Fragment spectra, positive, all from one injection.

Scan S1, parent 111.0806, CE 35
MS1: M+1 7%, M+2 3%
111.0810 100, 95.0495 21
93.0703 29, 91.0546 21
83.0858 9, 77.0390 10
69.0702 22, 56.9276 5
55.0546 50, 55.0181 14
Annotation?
Composition C7H11O+; not identified further. May be an in-source fragment. Retention time: 7.8 min.
Peak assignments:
m/z 55.0181 C3H3O+ (C4H8 lost)
m/z 55.0546 C4H7+ (C3H4O lost)
m/z 69.0702 C5H9+ (C2H2O lost)
m/z 77.0390 C6H5+ (CH6O lost)
m/z 83.0858 C6H11+ (CO lost)
m/z 93.0703 C7H9+ (H2O lost)
m/z 95.0495 C6H7O+ (CH4 lost)
m/z 111.0810 C7H11O+ precursor

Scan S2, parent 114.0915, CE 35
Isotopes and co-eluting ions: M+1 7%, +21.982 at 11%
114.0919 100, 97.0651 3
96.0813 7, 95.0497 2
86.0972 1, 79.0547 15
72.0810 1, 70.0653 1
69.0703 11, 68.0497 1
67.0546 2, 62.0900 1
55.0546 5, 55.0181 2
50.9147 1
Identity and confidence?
Composition C6H12NO+; not identified further. Retention time: 7.7 min.
Peak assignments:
m/z 55.0181 C3H3O+ (C3H9N lost)
m/z 55.0546 C4H7+ (C2H5NO lost)
m/z 67.0546 C5H7+ (CH5NO lost)
m/z 68.0497 C4H6N+ (C2H6O lost)
m/z 69.0703 C5H9+ (CH3NO lost)
m/z 70.0653 C4H8N+ (C2H4O lost)
m/z 72.0810 C4H10N+ (C2H2O lost)
m/z 79.0547 C6H7+ (H2O + NH3 lost)
m/z 86.0972 C5H12N+ (CO lost)
m/z 96.0813 C6H10N+ (H2O lost)
m/z 97.0651 C6H9O+ (NH3 lost)
m/z 114.0919 C6H12NO+ precursor

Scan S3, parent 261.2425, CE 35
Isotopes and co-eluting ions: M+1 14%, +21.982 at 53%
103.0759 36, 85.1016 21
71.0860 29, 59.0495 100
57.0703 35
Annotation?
Likely formula C15H32O3 ([M+H]+, ion C15H33O3+). Likely class: Organooxygen compounds. Retention time: 7.8 min.
Peak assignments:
m/z 57.0703 C4H9+
m/z 59.0495 C3H7O+
m/z 71.0860 C5H11+
m/z 85.1016 C6H13+
m/z 103.0759 C5H11O2+
Chance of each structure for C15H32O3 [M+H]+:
1-[2-(2-methoxyethoxy)ethoxy]decane, CCCCCCCCCCOCCOCCOC, p=0.45
not listed, p=0.55

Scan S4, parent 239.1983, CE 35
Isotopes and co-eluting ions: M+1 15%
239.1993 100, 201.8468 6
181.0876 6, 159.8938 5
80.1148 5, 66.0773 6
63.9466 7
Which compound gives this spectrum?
Unknown. Retention time: 7.8 min.

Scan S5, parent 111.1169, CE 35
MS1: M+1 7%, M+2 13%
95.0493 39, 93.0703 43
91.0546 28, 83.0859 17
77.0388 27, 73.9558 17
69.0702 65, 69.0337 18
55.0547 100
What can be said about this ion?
Composition C8H15+; not identified further. Retention time: 7.7 min.
Peak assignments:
m/z 55.0547 C4H7+ (C4H8 lost)
m/z 69.0702 C5H9+ (C3H6 lost)
m/z 83.0859 C6H11+ (C2H4 lost)

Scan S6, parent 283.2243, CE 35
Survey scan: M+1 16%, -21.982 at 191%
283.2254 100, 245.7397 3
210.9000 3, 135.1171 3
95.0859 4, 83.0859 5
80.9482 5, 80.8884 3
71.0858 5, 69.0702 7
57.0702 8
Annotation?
Likely formula C15H32O3 ([M+Na]+, ion C15H32NaO3+). Likely class: Organooxygen compounds. Another ion of the same compound would help confirm this. Retention time: 7.8 min.
Peak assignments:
m/z 57.0702 C4H9+
m/z 69.0702 C5H9+
m/z 71.0858 C5H11+
m/z 83.0859 C6H11+
m/z 95.0859 C7H11+
m/z 135.1171 C10H15+
m/z 283.2254 C15H32NaO3+ precursor

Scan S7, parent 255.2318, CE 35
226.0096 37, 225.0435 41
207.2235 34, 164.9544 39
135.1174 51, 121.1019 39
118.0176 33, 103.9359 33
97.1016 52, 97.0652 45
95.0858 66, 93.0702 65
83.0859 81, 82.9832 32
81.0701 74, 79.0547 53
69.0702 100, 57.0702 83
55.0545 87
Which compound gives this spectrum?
Composition C16H31O2+; not identified further. Likely class: Fatty Acyls. Retention time: 7.8 min.
Peak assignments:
m/z 55.0545 C4H7+
m/z 57.0702 C4H9+
m/z 69.0702 C5H9+
m/z 79.0547 C6H7+
m/z 81.0701 C6H9+
m/z 83.0859 C6H11+
m/z 93.0702 C7H9+
m/z 95.0858 C7H11+
m/z 97.0652 C6H9O+
m/z 97.1016 C7H13+
m/z 121.1019 C9H13+
m/z 135.1174 C10H15+

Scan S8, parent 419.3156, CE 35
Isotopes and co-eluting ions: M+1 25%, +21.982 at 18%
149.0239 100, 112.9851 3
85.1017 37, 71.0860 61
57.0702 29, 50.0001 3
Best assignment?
Level 4: C26H42O4 | [M+H]+. Retention time: 7.7 min.
Peak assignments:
m/z 57.0702 C4H9+
m/z 71.0860 C5H11+
m/z 85.1017 C6H13+
m/z 149.0239 C8H5O3+

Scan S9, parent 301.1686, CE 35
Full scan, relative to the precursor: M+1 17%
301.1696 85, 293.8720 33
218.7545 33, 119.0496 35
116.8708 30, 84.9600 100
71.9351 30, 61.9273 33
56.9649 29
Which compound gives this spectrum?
Not annotated. Retention time: 7.7 min.

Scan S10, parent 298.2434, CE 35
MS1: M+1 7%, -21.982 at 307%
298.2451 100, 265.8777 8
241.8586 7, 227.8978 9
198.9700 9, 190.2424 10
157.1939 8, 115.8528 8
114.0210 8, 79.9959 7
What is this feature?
Unassigned. Retention time: 7.7 min.

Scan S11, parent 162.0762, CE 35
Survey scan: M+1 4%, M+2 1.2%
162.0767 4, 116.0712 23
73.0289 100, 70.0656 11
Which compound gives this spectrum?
Composition C6H12NO4+; not identified further. Retention time: 7.7 min.
Peak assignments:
m/z 70.0656 C4H8N+ (C2H4O4 lost)
m/z 73.0289 C3H5O2+ (C3H7NO2 lost)
m/z 116.0712 C5H10NO2+ (CH2O2 lost)
m/z 162.0767 C6H12NO4+ precursor

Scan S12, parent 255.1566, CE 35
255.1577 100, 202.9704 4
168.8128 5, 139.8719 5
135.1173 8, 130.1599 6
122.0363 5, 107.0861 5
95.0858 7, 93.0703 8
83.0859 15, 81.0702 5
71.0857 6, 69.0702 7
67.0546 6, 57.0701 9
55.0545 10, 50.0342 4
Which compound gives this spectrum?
Composition C12H24NaO4+; not identified further. Another ion of the same compound would help confirm this. Retention time: 7.8 min.
Peak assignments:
m/z 55.0545 C4H7+
m/z 57.0701 C4H9+
m/z 67.0546 C5H7+
m/z 69.0702 C5H9+
m/z 71.0857 C5H11+
m/z 81.0702 C6H9+
m/z 83.0859 C6H11+
m/z 93.0703 C7H9+
m/z 95.0858 C7H11+
m/z 107.0861 C8H11+
m/z 135.1173 C10H15+
m/z 255.1577 C12H24NaO4+ precursor

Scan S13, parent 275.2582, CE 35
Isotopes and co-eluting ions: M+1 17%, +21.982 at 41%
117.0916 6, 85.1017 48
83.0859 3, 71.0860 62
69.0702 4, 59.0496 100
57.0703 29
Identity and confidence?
Likely formula C16H34O3 ([M+H]+, ion C16H35O3+). Retention time: 7.8 min.
Peak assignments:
m/z 57.0703 C4H9+
m/z 59.0496 C3H7O+
m/z 69.0702 C5H9+
m/z 71.0860 C5H11+
m/z 85.1017 C6H13+
m/z 117.0916 C6H13O2+
Chance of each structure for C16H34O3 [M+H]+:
1-(1-decoxypropan-2-yloxy)propan-2-ol, CCCCCCCCCCOCC(C)OCC(C)O, p=0.11
CC(C)CCCC(C)CCOCC(C)OCC(C)O (in silico), p=0.08
not listed, p=0.81

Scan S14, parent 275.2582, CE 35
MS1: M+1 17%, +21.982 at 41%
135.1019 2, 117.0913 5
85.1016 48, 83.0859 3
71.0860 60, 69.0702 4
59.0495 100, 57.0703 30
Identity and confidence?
Likely formula C16H34O3 ([M+H]+, ion C16H35O3+). Retention time: 7.7 min.
Peak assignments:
m/z 57.0703 C4H9+
m/z 59.0495 C3H7O+
m/z 71.0860 C5H11+
m/z 85.1016 C6H13+
m/z 117.0913 C6H13O2+
Chance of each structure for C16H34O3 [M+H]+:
1-(1-decoxypropan-2-yloxy)propan-2-ol, CCCCCCCCCCOCC(C)OCC(C)O, p=0.11
CC(C)CCCC(C)CCOCC(C)OCC(C)O (in silico), p=0.08
not listed, p=0.81

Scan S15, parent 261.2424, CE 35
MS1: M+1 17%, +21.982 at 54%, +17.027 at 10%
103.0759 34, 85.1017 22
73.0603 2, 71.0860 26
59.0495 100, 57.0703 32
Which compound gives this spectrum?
Likely formula C15H32O3 ([M+H]+, ion C15H33O3+). Likely class: Organooxygen compounds. Retention time: 7.7 min.
Peak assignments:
m/z 57.0703 C4H9+
m/z 59.0495 C3H7O+
m/z 71.0860 C5H11+
m/z 85.1017 C6H13+
m/z 103.0759 C5H11O2+
Chance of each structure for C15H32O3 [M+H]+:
1-[2-(2-methoxyethoxy)ethoxy]decane, CCCCCCCCCCOCCOCCOC, p=0.45
not listed, p=0.55

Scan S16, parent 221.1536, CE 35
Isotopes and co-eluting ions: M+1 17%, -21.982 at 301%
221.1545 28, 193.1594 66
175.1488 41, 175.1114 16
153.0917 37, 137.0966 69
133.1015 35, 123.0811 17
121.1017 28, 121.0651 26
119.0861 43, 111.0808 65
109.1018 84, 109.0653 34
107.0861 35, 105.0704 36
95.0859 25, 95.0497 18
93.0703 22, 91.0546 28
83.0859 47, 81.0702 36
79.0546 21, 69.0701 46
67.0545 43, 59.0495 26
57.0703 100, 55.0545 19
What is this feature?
Composition C14H21O2+; not identified further. Retention time: 7.8 min.
Peak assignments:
m/z 55.0545 C4H7+
m/z 57.0703 C4H9+
m/z 59.0495 C3H7O+
m/z 67.0545 C5H7+
m/z 69.0701 C5H9+
m/z 79.0546 C6H7+
m/z 81.0702 C6H9+
m/z 83.0859 C6H11+
m/z 91.0546 C7H7+
m/z 93.0703 C7H9+
m/z 95.0497 C6H7O+
m/z 95.0859 C7H11+
m/z 105.0704 C8H9+
m/z 107.0861 C8H11+
m/z 109.0653 C7H9O+
m/z 109.1018 C8H13+
m/z 111.0808 C7H11O+
m/z 119.0861 C9H11+
m/z 121.0651 C8H9O+
m/z 121.1017 C9H13+
m/z 123.0811 C8H11O+ (C6H10O lost)
m/z 133.1015 C10H13+ (C4H8O2 lost)
m/z 137.0966 C9H13O+ (C5H8O lost)
m/z 153.0917 C9H13O2+ (C5H8 lost)
m/z 175.1488 C13H19+ (CH2O2 lost)
m/z 193.1594 C13H21O+ (CO lost)
m/z 221.1545 C14H21O2+ precursor

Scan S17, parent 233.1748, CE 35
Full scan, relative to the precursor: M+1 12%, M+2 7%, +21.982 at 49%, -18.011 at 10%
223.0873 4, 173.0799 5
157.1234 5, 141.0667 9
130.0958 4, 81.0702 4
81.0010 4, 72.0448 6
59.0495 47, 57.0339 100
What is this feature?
Composition C12H25O4+; not identified further. Retention time: 7.7 min.
Peak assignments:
m/z 57.0339 C3H5O+
m/z 59.0495 C3H7O+
m/z 81.0702 C6H9+
m/z 157.1234 C9H17O2+ (C3H8O2 lost)
Chance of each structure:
C=CCOCC(C)OCC(C)OCC(C)O as [M+H]+, p=0.05
Tetrapropylene glycol, CC(O)COC(C)COC(C)COC(C)CO as [M+H-H2O]+, p=0.05
not listed, p=0.90

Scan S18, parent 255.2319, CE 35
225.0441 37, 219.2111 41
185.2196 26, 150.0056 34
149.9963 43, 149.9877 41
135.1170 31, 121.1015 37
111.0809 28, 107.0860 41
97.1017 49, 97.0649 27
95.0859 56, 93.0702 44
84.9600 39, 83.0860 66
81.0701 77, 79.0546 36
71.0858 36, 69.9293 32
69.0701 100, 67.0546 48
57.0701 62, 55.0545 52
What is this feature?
Composition C16H31O2+; not identified further. Likely class: Fatty Acyls. Retention time: 7.7 min.
Peak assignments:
m/z 55.0545 C4H7+
m/z 57.0701 C4H9+
m/z 67.0546 C5H7+
m/z 69.0701 C5H9+
m/z 71.0858 C5H11+
m/z 79.0546 C6H7+
m/z 81.0701 C6H9+
m/z 83.0860 C6H11+
m/z 93.0702 C7H9+
m/z 95.0859 C7H11+
m/z 97.0649 C6H9O+
m/z 97.1017 C7H13+
m/z 107.0860 C8H11+
m/z 111.0809 C7H11O+
m/z 121.1015 C9H13+
m/z 135.1170 C10H15+
m/z 219.2111 C16H27+ (2 H2O lost)

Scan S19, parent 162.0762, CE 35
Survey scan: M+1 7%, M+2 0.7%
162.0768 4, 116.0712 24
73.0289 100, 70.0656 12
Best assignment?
Composition C6H12NO4+; not identified further. Retention time: 7.8 min.
Peak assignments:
m/z 70.0656 C4H8N+ (C2H4O4 lost)
m/z 73.0289 C3H5O2+ (C3H7NO2 lost)
m/z 116.0712 C5H10NO2+ (CH2O2 lost)
m/z 162.0768 C6H12NO4+ precursor

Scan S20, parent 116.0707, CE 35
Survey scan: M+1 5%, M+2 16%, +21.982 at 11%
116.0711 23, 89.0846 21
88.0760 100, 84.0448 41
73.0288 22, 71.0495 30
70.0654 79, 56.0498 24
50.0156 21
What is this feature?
Composition C5H10NO2+; not identified further. Retention time: 7.8 min.
Peak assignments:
m/z 50.0156 C4H2+•
m/z 56.0498 C3H6N+ (C2H4O2 lost)
m/z 70.0654 C4H8N+ (CH2O2 lost)
m/z 71.0495 C4H7O+ (CH3NO lost)
m/z 73.0288 C3H5O2+ (C2H5N lost)
m/z 84.0448 C4H6NO+ (CH4O lost)
m/z 88.0760 C4H10NO+ (CO lost)
m/z 116.0711 C5H10NO2+ precursor

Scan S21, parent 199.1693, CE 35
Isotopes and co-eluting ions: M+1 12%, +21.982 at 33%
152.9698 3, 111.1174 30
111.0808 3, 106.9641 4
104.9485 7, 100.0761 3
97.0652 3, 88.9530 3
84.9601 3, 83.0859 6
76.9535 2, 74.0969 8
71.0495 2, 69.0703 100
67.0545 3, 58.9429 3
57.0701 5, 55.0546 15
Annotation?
Composition C12H23O2+; not identified further. Retention time: 7.7 min.
Peak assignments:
m/z 55.0546 C4H7+
m/z 57.0701 C4H9+
m/z 69.0703 C5H9+
m/z 83.0859 C6H11+
m/z 111.1174 C8H15+ (C4H8O2 lost)

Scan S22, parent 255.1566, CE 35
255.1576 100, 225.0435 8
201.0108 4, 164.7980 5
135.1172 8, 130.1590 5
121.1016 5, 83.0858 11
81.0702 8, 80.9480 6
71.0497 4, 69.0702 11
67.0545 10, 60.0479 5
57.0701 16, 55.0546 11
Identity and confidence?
Composition C12H24NaO4+; not identified further. Another ion of the same compound would help confirm this. Retention time: 7.7 min.
Peak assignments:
m/z 55.0546 C4H7+
m/z 57.0701 C4H9+
m/z 67.0545 C5H7+
m/z 69.0702 C5H9+
m/z 71.0497 C4H7O+
m/z 81.0702 C6H9+
m/z 83.0858 C6H11+
m/z 121.1016 C9H13+
m/z 135.1172 C10H15+
m/z 255.1576 C12H24NaO4+ precursor

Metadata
Organism: Vibrio cholerae
Instrument: Thermo Fusion Orbitrap
Method: rp pos
Strain: N16961 background
Material: bacterial cells
Title: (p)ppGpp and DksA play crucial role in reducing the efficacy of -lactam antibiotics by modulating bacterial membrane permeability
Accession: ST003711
